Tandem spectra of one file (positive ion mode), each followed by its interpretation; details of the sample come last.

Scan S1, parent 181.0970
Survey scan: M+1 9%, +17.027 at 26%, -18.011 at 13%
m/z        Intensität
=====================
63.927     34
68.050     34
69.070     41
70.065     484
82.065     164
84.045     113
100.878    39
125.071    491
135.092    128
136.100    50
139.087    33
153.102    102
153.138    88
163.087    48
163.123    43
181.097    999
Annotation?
Ion formula C9H13N2O2+; adduct and structure open. Estimated probability 0.99. Eluted at 1.5 min. Collision energy 50.
Annotated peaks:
- m/z 181.097 C9H13N2O2+ precursor
- m/z 163.087 C9H11N2O+ (H2O lost)
- m/z 153.102 C8H13N2O+ (CO lost)
- m/z 139.087 C7H11N2O+ (C2H2O lost)
- m/z 136.100 C8H12N2+•
- m/z 135.092 C8H11N2+ (CH2O2 lost)
- m/z 125.071 C6H9N2O+ (C3H4O lost)
- m/z 84.045 C4H6NO+ (C5H7NO lost)
- m/z 82.065 C5H8N+ (C4H5NO2 lost)
- m/z 70.065 C4H8N+
- m/z 69.070 C5H9+
- m/z 68.050 C4H6N+

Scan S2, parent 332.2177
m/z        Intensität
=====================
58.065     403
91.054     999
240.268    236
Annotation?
Ion formula C15H30N3O5+; adduct and structure open. This ion alone may not settle the call. Estimated probability 0.93. Eluted at 1.5 min. Collision energy 50.
Annotated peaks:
- m/z 91.054 C7H7+
- m/z 58.065 C3H8N+

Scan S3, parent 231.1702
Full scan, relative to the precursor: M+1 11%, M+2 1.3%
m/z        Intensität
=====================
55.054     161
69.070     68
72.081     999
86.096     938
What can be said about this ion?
ValylIsoleucine, C11H22N2O3, [M+H]+, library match (level 2). SMILES CCC(C)C(NC(=O)C(N)C(C)C)C(=O)O The isomer Leucylvaline (CC(C)CC(N)C(=O)NC(C(=O)O)C(C)C) fits about as well. (Organic acids and derivatives > Carboxylic acids and derivatives). Eluted at 1.6 min. Collision energy 50.
Annotated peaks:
- m/z 86.096 C5H12N+
- m/z 72.081 C4H10N+
- m/z 55.054 C4H7+

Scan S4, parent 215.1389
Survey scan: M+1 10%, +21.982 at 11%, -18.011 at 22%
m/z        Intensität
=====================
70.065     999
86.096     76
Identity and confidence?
C10H18N2O3, [M+H]+: H-Pro-Val-OH or an isomer (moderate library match). CC(C)C(NC(=O)C1CCCN1)C(=O)O. Class: Organic acids and derivatives > Carboxylic acids and derivatives. Eluted at 1.5 min. Collision energy 50.
Annotated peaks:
- m/z 86.096 C5H12N+
- m/z 70.065 C4H8N+

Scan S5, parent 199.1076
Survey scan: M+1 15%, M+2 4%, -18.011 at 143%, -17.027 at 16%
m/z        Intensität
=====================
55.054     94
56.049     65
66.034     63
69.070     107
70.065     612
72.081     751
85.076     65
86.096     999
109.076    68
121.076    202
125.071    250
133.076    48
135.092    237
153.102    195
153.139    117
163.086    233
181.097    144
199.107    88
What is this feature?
Likely formula C9H14N2O3 ([M+H]+, ion C9H15N2O3+). Estimated probability 0.87. Eluted at 1.5 min. Collision energy 50.
Annotated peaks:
- m/z 199.107 C9H15N2O3+ precursor
- m/z 181.097 C9H13N2O2+ (H2O lost)
- m/z 163.086 C9H11N2O+ (2 H2O lost)
- m/z 153.102 C8H13N2O+ (CH2O2 lost)
- m/z 135.092 C8H11N2+ (CH2O2 + H2O lost)
- m/z 133.076 C8H9N2+ (CH6O3 lost)
- m/z 125.071 C6H9N2O+ (C3H6O2 lost)
- m/z 121.076 C7H9N2+ (C2H6O3 lost)
- m/z 109.076 C6H9N2+ (C3H6O3 lost)
- m/z 86.096 C5H12N+
- m/z 85.076 C4H9N2+
- m/z 72.081 C4H10N+
- m/z 70.065 C4H8N+
- m/z 69.070 C5H9+
- m/z 66.034 C4H4N+
- m/z 56.049 C3H6N+
- m/z 55.054 C4H7+

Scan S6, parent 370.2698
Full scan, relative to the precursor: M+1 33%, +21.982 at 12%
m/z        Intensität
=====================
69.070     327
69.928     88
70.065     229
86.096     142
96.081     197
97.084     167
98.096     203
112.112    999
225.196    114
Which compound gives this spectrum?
Likely formula C19H35N3O4 ([M+H]+, ion C19H36N3O4+). Estimated probability 0.89. Eluted at 1.5 min. Collision energy 50.
Annotated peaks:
- m/z 225.196 C13H25N2O+
- m/z 112.112 C7H14N+
- m/z 98.096 C6H12N+
- m/z 96.081 C6H10N+
- m/z 86.096 C5H12N+
- m/z 70.065 C4H8N+
- m/z 69.070 C5H9+

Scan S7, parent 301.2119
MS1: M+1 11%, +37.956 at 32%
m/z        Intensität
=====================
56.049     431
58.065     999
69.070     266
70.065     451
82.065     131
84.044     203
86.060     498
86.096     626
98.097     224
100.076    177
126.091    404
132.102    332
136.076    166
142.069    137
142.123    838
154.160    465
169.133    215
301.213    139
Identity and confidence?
Likely formula C15H28N2O4 ([M+H]+, ion C15H29N2O4+). Likely class: Carboxylic acids and derivatives. Estimated probability 0.94. Eluted at 1.5 min. Collision energy 50.
Annotated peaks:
- m/z 301.213 C15H29N2O4+ precursor
- m/z 169.133 C9H17N2O+
- m/z 154.160 C10H20N+
- m/z 142.123 C8H16NO+
- m/z 136.076 C8H10NO+
- m/z 132.102 C6H14NO2+
- m/z 126.091 C7H12NO+
- m/z 100.076 C5H10NO+
- m/z 98.097 C6H12N+
- m/z 86.096 C5H12N+
- m/z 86.060 C4H8NO+
- m/z 84.044 C4H6NO+
- m/z 82.065 C5H8N+
- m/z 70.065 C4H8N+
- m/z 69.070 C5H9+
- m/z 58.065 C3H8N+
- m/z 56.049 C3H6N+

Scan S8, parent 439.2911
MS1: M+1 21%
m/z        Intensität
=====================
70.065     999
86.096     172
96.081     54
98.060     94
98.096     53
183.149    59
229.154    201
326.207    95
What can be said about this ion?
Likely formula C22H38N4O5 ([M+H]+, ion C22H39N4O5+). Likely class: Polypeptides. Estimated probability 0.98. Eluted at 1.6 min. Collision energy 50.
Possible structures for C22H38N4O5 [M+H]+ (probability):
- CC(C)CC(N)C(=O)N1CCCC1C(=O)N1CCCC1C(=O)NC(CC(C)C)C(=O)O (0.04)
- CCC(C)C(NC(=O)C1CCCN1C(=O)C1CCCN1C(=O)C(N)CC(C)C)C(=O)O (in silico) (0.04)
- CCC(C)C(N)C(=O)N1CCCC1C(=O)N1CCCC1C(=O)NC(C(=O)O)C(C)CC (in silico) (0.03)
- CCC(C)C(N)C(=O)N1CCCC1C(=O)N1CCCC1C(=O)NC(CC(C)C)C(=O)O (in silico) (0.03)
- none of these (0.86)
Annotated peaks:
- m/z 326.207 C16H28N3O4+
- m/z 229.154 C11H21N2O3+
- m/z 183.149 C10H19N2O+
- m/z 98.096 C6H12N+
- m/z 98.060 C5H8NO+
- m/z 96.081 C6H10N+
- m/z 86.096 C5H12N+
- m/z 70.065 C4H8N+

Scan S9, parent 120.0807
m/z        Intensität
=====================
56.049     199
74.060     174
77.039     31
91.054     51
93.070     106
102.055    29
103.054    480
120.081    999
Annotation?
Ion formula C8H10N+; adduct and structure open. May be an in-source fragment. Estimated probability 1.00. Eluted at 1.5 min. Collision energy 50.
Annotated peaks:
- m/z 120.081 C8H10N+ precursor
- m/z 103.054 C8H7+ (NH3 lost)
- m/z 93.070 C7H9+ (HCN lost)
- m/z 91.054 C7H7+ (CH3N lost)
- m/z 77.039 C6H5+ (C2H5N lost)
- m/z 56.049 C3H6N+ (C5H4 lost)

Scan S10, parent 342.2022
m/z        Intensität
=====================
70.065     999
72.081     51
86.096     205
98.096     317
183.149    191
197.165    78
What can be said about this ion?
Likely formula C16H27N3O5 ([M+H]+, ion C16H28N3O5+). Estimated probability 0.97. Eluted at 1.5 min. Collision energy 50.
Annotated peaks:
- m/z 197.165 C11H21N2O+
- m/z 183.149 C10H19N2O+
- m/z 98.096 C6H12N+
- m/z 86.096 C5H12N+
- m/z 72.081 C4H10N+
- m/z 70.065 C4H8N+

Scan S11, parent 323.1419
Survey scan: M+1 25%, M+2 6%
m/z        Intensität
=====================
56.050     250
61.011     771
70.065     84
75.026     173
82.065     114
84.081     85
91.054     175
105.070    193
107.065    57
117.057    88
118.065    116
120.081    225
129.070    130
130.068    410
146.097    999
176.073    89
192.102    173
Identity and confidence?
Likely formula C16H22N2O3S ([M+H]+, ion C16H23N2O3S+). Likely class: Carboxylic acids and derivatives. Estimated probability 0.77. Eluted at 1.6 min. Collision energy 50.
Annotated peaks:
- m/z 192.102 C11H14NO2+
- m/z 176.073 C7H14NO2S+
- m/z 146.097 C10H12N+
- m/z 130.068 C6H12NS+
- m/z 129.070 C10H9+
- m/z 120.081 C8H10N+
- m/z 118.065 C8H8N+
- m/z 107.065 C3H11N2S+
- m/z 105.070 C8H9+
- m/z 91.054 C7H7+
- m/z 84.081 C5H10N+
- m/z 82.065 C5H8N+
- m/z 75.026 C3H7S+
- m/z 70.065 C4H8N+
- m/z 61.011 C2H5S+
- m/z 56.050 C3H6N+

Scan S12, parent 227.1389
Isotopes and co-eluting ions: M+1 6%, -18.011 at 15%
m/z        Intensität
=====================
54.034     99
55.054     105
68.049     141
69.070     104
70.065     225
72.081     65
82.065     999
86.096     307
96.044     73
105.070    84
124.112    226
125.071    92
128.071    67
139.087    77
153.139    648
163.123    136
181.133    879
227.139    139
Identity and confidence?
Likely formula C11H18N2O3 ([M+H]+, ion C11H19N2O3+). Likely class: Carboxylic acids and derivatives. Estimated probability 0.97. Eluted at 1.5 min. Collision energy 50.
Possible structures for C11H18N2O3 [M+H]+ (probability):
- CC(C)C(NC(=O)C1=NCCCC1)C(=O)O (in silico) (0.17)
- none of these (0.83)
Annotated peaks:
- m/z 227.139 C11H19N2O3+ precursor
- m/z 181.133 C10H17N2O+ (CH2O2 lost)
- m/z 163.123 C10H15N2+ (CH2O2 + H2O lost)
- m/z 153.139 C9H17N2+ (C2H2O3 lost)
- m/z 139.087 C7H11N2O+ (C4H8O2 lost)
- m/z 128.071 C6H10NO2+ (C5H9NO lost)
- m/z 125.071 C6H9N2O+
- m/z 124.112 C8H14N+
- m/z 105.070 C8H9+
- m/z 96.044 C5H6NO+
- m/z 86.096 C5H12N+
- m/z 82.065 C5H8N+
- m/z 72.081 C4H10N+
- m/z 70.065 C4H8N+
- m/z 69.070 C5H9+
- m/z 68.049 C4H6N+
- m/z 55.054 C4H7+
- m/z 54.034 C3H4N+

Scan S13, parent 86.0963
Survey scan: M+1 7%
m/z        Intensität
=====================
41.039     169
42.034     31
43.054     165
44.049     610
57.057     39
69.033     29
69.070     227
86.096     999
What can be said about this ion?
Ion formula C5H12N+; adduct and structure open. May be an in-source fragment. Estimated probability 1.00. Eluted at 1.6 min. Collision energy 50.
Annotated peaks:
- m/z 86.096 C5H12N+ precursor
- m/z 69.070 C5H9+ (NH3 lost)
- m/z 44.049 C2H6N+ (C3H6 lost)
- m/z 43.054 C3H7+ (C2H5N lost)
- m/z 42.034 C2H4N+ (C3H8 lost)
- m/z 41.039 C3H5+ (C2H7N lost)

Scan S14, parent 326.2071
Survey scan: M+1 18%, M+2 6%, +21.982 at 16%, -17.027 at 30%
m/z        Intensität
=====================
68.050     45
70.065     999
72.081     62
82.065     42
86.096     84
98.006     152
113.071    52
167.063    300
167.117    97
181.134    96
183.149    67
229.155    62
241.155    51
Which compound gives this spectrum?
Likely formula C16H27N3O4 ([M+H]+, ion C16H28N3O4+). Estimated probability 0.97. Eluted at 1.6 min. Collision energy 50.
Annotated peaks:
- m/z 241.155 C12H21N2O3+ (C4H7NO lost)
- m/z 229.155 C11H21N2O3+ (C5H7NO lost)
- m/z 183.149 C10H19N2O+
- m/z 181.134 C10H17N2O+
- m/z 167.117 C9H15N2O+
- m/z 113.071 C5H9N2O+
- m/z 86.096 C5H12N+
- m/z 82.065 C5H8N+
- m/z 72.081 C4H10N+
- m/z 70.065 C4H8N+
- m/z 68.050 C4H6N+

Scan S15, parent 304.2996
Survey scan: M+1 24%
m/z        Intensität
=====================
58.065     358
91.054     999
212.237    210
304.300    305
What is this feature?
[M]+ of C21H38N: Benzododecinium, CCCCCCCCCCCC[N+](C)(C)Cc1ccccc1, or an isomer much like it. Likely class: Benzene and substituted derivatives. Estimated probability 0.97. Eluted at 1.5 min. Collision energy 50.
Possible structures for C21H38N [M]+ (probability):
- Benzododecinium, CCCCCCCCCCCC[N+](C)(C)Cc1ccccc1 (0.97)
- none of these (0.03)
Annotated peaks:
- m/z 304.300 C21H38N+ precursor
- m/z 212.237 C14H30N+ (C7H8 lost)
- m/z 91.054 C7H7+
- m/z 58.065 C3H8N+

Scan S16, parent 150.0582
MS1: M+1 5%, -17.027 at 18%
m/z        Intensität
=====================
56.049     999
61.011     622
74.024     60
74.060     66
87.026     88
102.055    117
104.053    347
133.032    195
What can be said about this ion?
Neutral formula C5H11NO2S ([M+H]+); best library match Methionine, SMILES CSCCC(N)C(=O)O. (Organic acids and derivatives / Carboxylic acids and derivatives). Eluted at 1.5 min. Collision energy 50.
Annotated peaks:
- m/z 133.032 C5H9O2S+ (NH3 lost)
- m/z 104.053 C4H10NS+ (CH2O2 lost)
- m/z 102.055 C4H8NO2+ (CH4S lost)
- m/z 87.026 C4H7S+ (CH5NO2 lost)
- m/z 74.060 C3H8NO+ (C2H4OS lost)
- m/z 74.024 C2H4NO2+ (C3H8S lost)
- m/z 61.011 C2H5S+ (C3H7NO2 lost)
- m/z 56.049 C3H6N+ (C2H6O2S lost)

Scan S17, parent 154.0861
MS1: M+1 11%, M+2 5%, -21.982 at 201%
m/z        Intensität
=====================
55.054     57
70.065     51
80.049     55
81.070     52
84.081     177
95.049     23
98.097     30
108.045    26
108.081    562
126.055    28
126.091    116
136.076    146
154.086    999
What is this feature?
Ion formula C8H12NO2+; adduct and structure open. Estimated probability 1.00. Eluted at 1.6 min. Collision energy 50.
Possible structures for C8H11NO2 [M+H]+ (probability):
- 3-pyrrolidin-1-yl-2H-furan-5-one, O=C1C=C(N2CCCC2)CO1 (0.13)
- none of these (0.87)
Annotated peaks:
- m/z 154.086 C8H12NO2+ precursor
- m/z 136.076 C8H10NO+ (H2O lost)
- m/z 126.091 C7H12NO+ (CO lost)
- m/z 126.055 C6H8NO2+ (C2H4 lost)
- m/z 108.081 C7H10N+ (CH2O2 lost)
- m/z 108.045 C6H6NO+ (C2H6O lost)
- m/z 98.097 C6H12N+ (C2O2 lost)
- m/z 95.049 C6H7O+ (C2H5NO lost)
- m/z 84.081 C5H10N+ (C3H2O2 lost)
- m/z 81.070 C6H9+ (C2H3NO2 lost)
- m/z 80.049 C5H6N+ (C3H6O2 lost)
- m/z 70.065 C4H8N+ (C4H4O2 lost)
- m/z 55.054 C4H7+ (C4H5NO2 lost)

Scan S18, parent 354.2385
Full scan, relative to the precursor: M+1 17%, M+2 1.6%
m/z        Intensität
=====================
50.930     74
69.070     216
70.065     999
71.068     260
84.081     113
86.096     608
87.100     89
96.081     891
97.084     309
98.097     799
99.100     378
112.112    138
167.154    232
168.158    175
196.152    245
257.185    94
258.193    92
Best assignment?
Likely formula C18H31N3O4 ([M+H]+, ion C18H32N3O4+). Estimated probability 0.86. Eluted at 1.6 min. Collision energy 50.
Annotated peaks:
- m/z 257.185 C13H25N2O3+ (C5H7NO lost)
- m/z 167.154 C10H19N2+
- m/z 112.112 C7H14N+
- m/z 98.097 C6H12N+
- m/z 96.081 C6H10N+
- m/z 86.096 C5H12N+
- m/z 84.081 C5H10N+
- m/z 70.065 C4H8N+
- m/z 69.070 C5H9+

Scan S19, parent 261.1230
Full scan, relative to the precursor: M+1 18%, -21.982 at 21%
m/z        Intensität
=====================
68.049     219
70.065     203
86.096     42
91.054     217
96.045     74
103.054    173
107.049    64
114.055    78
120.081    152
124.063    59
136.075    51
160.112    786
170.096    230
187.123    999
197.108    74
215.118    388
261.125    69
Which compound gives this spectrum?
Ion formula C14H17N2O3+; adduct and structure open. Likely class: Carboxylic acids and derivatives. Estimated probability 1.00. Eluted at 1.6 min. Collision energy 50.
Possible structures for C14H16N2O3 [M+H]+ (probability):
- cyclo(-L-Phe-D-6-Hyp), O=C1C(Cc2ccccc2)N=C(O)C2(O)CCCN12 (0.14)
- cyclo(Phe-4-Hyp), O=C1C(Cc2ccccc2)N=C(O)C2CC(O)CN12 (0.06)
- 3S-hydroxylcyclo(S-Pro-S-Phe), O=C1NC(Cc2ccccc2)C(=O)N2C(O)CCC12 (0.06)
- none of these (0.74)
Annotated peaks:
- m/z 261.125 C14H17N2O3+ precursor
- m/z 215.118 C13H15N2O+ (CH2O2 lost)
- m/z 197.108 C13H13N2+ (CH2O2 + H2O lost)
- m/z 187.123 C12H15N2+ (C2H2O3 lost)
- m/z 170.096 C12H12N+ (C2H5NO3 lost)
- m/z 160.112 C11H14N+
- m/z 136.075 C8H10NO+
- m/z 120.081 C8H10N+
- m/z 114.055 C5H8NO2+
- m/z 107.049 C7H7O+
- m/z 103.054 C8H7+
- m/z 96.045 C5H6NO+
- m/z 91.054 C7H7+
- m/z 86.096 C5H12N+
- m/z 70.065 C4H8N+
- m/z 68.049 C4H6N+

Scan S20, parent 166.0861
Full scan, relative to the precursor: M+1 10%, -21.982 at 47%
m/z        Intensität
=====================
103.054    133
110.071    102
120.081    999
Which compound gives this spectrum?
Ion formula C9H12NO2+; adduct and structure open. Likely class: Carboxylic acids and derivatives. May be an in-source fragment. Estimated probability 1.00. Eluted at 1.5 min. Collision energy 50.
Annotated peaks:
- m/z 120.081 C8H10N+ (CH2O2 lost)
- m/z 103.054 C8H7+ (CH5NO2 lost)

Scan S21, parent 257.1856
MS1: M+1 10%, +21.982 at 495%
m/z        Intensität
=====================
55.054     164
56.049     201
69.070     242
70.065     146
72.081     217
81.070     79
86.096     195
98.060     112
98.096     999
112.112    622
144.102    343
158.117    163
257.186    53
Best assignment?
Likely formula C13H24N2O3 ([M+H]+, ion C13H25N2O3+). Likely class: Carboxylic acids and derivatives. Estimated probability 0.72. Eluted at 1.5 min. Collision energy 50.
Annotated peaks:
- m/z 257.186 C13H25N2O3+ precursor
- m/z 158.117 C8H16NO2+ (C5H9NO lost)
- m/z 144.102 C7H14NO2+
- m/z 112.112 C7H14N+
- m/z 98.096 C6H12N+
- m/z 98.060 C5H8NO+
- m/z 86.096 C5H12N+
- m/z 81.070 C6H9+
- m/z 72.081 C4H10N+
- m/z 70.065 C4H8N+
- m/z 69.070 C5H9+
- m/z 56.049 C3H6N+
- m/z 55.054 C4H7+

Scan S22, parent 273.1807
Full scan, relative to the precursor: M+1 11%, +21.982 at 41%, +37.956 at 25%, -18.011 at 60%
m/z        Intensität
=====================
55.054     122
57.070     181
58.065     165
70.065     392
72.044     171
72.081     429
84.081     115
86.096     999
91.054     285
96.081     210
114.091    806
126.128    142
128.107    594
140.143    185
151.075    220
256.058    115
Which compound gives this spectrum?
Likely formula C13H24N2O4 ([M+H]+, ion C13H25N2O4+). Likely class: Carboxylic acids and derivatives. Estimated probability 0.96. Eluted at 1.6 min. Collision energy 50.
Annotated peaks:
- m/z 140.143 C9H18N+
- m/z 128.107 C7H14NO+
- m/z 126.128 C8H16N+
- m/z 114.091 C6H12NO+
- m/z 96.081 C6H10N+
- m/z 91.054 C7H7+
- m/z 86.096 C5H12N+
- m/z 84.081 C5H10N+
- m/z 72.081 C4H10N+
- m/z 72.044 C3H6NO+
- m/z 70.065 C4H8N+
- m/z 58.065 C3H8N+
- m/z 57.070 C4H9+
- m/z 55.054 C4H7+

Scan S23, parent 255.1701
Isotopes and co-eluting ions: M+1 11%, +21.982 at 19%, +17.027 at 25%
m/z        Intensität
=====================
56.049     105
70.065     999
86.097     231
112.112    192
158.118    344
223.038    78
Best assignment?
Likely formula C13H22N2O3 ([M+H]+, ion C13H23N2O3+). Likely class: Carboxylic acids and derivatives. Estimated probability 0.77. Eluted at 1.5 min. Collision energy 50.
Annotated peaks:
- m/z 158.118 C8H16NO2+ (C5H7NO lost)
- m/z 112.112 C7H14N+
- m/z 86.097 C5H12N+
- m/z 70.065 C4H8N+
- m/z 56.049 C3H6N+

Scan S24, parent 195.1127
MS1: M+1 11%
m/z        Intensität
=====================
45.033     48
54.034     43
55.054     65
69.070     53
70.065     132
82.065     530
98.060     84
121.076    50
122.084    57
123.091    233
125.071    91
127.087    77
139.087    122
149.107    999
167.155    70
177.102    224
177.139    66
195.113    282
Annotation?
Likely formula C10H14N2O2 ([M+H]+, ion C10H15N2O2+). Estimated probability 0.77. Eluted at 1.5 min. Collision energy 50.
Annotated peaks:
- m/z 195.113 C10H15N2O2+ precursor
- m/z 177.102 C10H13N2O+ (H2O lost)
- m/z 149.107 C9H13N2+ (CH2O2 lost)
- m/z 139.087 C7H11N2O+ (C3H4O lost)
- m/z 127.087 C6H11N2O+ (C4H4O lost)
- m/z 125.071 C6H9N2O+ (C4H6O lost)
- m/z 123.091 C7H11N2+ (C3H4O2 lost)
- m/z 121.076 C7H9N2+ (C3H6O2 lost)
- m/z 98.060 C5H8NO+ (C5H7NO lost)
- m/z 82.065 C5H8N+
- m/z 70.065 C4H8N+
- m/z 69.070 C5H9+
- m/z 55.054 C4H7+
- m/z 54.034 C3H4N+
- m/z 45.033 C2H5O+

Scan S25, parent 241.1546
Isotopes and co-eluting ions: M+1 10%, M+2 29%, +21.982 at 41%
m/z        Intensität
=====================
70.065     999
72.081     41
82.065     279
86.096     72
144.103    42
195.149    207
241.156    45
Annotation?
Likely formula C12H20N2O3 ([M+H]+, ion C12H21N2O3+). Likely class: Carboxylic acids and derivatives. Estimated probability 0.84. Eluted at 1.6 min. Collision energy 50.
Possible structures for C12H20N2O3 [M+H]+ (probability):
- CCC(C)C(NC(=O)C1=NCCCC1)C(=O)O (in silico) (0.11)
- CC(C)CC(NC(=O)C1=NCCCC1)C(=O)O (in silico) (0.03)
- none of these (0.86)
Annotated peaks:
- m/z 241.156 C12H21N2O3+ precursor
- m/z 195.149 C11H19N2O+ (CH2O2 lost)
- m/z 144.103 C7H14NO2+ (C5H7NO lost)
- m/z 86.096 C5H12N+
- m/z 82.065 C5H8N+
- m/z 72.081 C4H10N+
- m/z 70.065 C4H8N+

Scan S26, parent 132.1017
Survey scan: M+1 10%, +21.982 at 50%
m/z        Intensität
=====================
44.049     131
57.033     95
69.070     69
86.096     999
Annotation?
Formula C6H13NO2, ion [M+H]+. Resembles Leucine (CC(C)CC(N)C(=O)O) but not peak for peak; possibly an isomer. Ambiguous: Norleucine (CCCCC(N)C(=O)O) fits too. Belongs to Carboxylic acids and derivatives. Eluted at 1.6 min. Collision energy 50.
Annotated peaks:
- m/z 86.096 C5H12N+ (CH2O2 lost)
- m/z 69.070 C5H9+ (CH5NO2 lost)
- m/z 44.049 C2H6N+ (C4H8O2 lost)

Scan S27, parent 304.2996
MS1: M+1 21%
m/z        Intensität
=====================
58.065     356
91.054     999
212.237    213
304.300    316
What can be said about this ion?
[M]+ of C21H38N: Benzododecinium, CCCCCCCCCCCC[N+](C)(C)Cc1ccccc1, or an isomer much like it. Likely class: Benzene and substituted derivatives. Estimated probability 0.97. Eluted at 1.6 min. Collision energy 50.
Possible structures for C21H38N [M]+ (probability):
- Benzododecinium, CCCCCCCCCCCC[N+](C)(C)Cc1ccccc1 (0.97)
- none of these (0.03)
Annotated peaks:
- m/z 304.300 C21H38N+ precursor
- m/z 212.237 C14H30N+ (C7H8 lost)
- m/z 91.054 C7H7+
- m/z 58.065 C3H8N+

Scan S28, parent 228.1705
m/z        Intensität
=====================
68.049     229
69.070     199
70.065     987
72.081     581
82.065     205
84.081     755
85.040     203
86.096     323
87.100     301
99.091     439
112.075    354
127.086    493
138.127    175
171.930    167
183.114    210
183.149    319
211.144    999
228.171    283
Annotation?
Ion formula C11H22N3O2+; adduct and structure open. Estimated probability 0.99. Eluted at 1.5 min. Collision energy 50.
Possible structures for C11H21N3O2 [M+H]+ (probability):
- CC(C)CC1NC(=O)C(CCCN)NC1=O (in silico) (0.07)
- 3-(4-aminobutyl)-6-propan-2-ylpiperazine-2,5-dione, CC(C)C1NC(=O)C(CCCCN)NC1=O (in silico) (0.04)
- none of these (0.89)
Annotated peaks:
- m/z 228.171 C11H22N3O2+ precursor
- m/z 211.144 C11H19N2O2+ (NH3 lost)
- m/z 183.149 C10H19N2O+ (CH3NO lost)
- m/z 138.127 C9H16N+ (C2H6N2O2 lost)
- m/z 127.086 C6H11N2O+
- m/z 112.075 C6H10NO+
- m/z 99.091 C5H11N2+
- m/z 86.096 C5H12N+
- m/z 85.040 C3H5N2O+
- m/z 84.081 C5H10N+
- m/z 82.065 C5H8N+
- m/z 72.081 C4H10N+
- m/z 70.065 C4H8N+
- m/z 69.070 C5H9+
- m/z 68.049 C4H6N+

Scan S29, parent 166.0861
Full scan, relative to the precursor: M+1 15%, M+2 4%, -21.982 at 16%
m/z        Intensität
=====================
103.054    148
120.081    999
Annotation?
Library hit: Phenylalanine; C9H11NO2; [M+H]+; NC(Cc1ccccc1)C(=O)O. (Organic acids and derivatives / Carboxylic acids and derivatives). Eluted at 1.6 min. Collision energy 50.
Annotated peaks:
- m/z 120.081 C8H10N+ (CH2O2 lost)
- m/z 103.054 C8H7+ (CH5NO2 lost)

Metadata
Species: Escherichia coli
Mass spectrometer: Thermo Orbitrap Exploris 240
This injection: material: culture supernatant; strain: clinical isolate; treatment: untreated growth control; time: 2 h; timepoint: 2h; sample source: E coli bacteria medium supernatant
Title: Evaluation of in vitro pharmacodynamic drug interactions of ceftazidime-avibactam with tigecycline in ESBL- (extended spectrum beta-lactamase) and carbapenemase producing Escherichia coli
